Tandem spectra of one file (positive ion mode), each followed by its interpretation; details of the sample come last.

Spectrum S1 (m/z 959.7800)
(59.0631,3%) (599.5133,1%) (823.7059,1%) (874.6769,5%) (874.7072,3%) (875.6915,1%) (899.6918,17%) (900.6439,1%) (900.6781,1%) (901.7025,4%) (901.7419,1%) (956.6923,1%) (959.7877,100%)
No annotation. tR 9.9 min.

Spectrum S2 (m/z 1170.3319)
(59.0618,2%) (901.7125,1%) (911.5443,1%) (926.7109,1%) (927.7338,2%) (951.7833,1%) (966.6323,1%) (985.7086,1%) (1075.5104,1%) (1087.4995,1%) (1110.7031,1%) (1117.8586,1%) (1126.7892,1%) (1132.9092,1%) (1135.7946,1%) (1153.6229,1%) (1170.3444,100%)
No confident match or formula. tR 10.1 min.

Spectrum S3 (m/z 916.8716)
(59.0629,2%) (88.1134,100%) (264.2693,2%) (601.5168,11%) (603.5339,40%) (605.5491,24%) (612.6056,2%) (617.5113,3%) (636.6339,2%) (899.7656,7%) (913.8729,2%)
No confident match or formula. tR 10.2 min.

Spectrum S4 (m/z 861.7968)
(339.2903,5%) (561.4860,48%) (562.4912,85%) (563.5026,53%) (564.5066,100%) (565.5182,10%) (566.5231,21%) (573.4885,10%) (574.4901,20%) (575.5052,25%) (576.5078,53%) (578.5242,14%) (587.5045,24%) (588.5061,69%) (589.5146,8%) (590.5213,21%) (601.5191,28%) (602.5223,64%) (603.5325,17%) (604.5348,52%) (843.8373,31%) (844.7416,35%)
Not annotated. tR 10.3 min.

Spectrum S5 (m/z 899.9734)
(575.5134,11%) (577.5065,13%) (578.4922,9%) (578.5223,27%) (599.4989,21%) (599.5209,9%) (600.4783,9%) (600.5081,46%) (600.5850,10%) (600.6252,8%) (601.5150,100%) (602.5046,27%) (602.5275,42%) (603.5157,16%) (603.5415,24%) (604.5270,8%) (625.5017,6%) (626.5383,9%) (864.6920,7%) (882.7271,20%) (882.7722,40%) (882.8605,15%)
No confident match or formula. tR 10.7 min.

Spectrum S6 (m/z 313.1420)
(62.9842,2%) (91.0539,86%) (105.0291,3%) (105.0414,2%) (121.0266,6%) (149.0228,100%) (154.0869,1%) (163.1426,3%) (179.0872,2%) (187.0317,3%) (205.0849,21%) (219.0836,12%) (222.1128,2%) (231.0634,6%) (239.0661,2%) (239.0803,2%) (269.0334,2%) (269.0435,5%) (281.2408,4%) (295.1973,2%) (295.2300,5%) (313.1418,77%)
Unassigned. tR 11.5 min.

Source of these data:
Study design: Untargeted lipidomics compares hepatic lipid profiles of wild type and knockout mice fed a high fat diet for 10 weeks. Each sample pooled liver tissue from three mice of the same group.
Method: QTOF positive mode
Run type: pooled QC
Data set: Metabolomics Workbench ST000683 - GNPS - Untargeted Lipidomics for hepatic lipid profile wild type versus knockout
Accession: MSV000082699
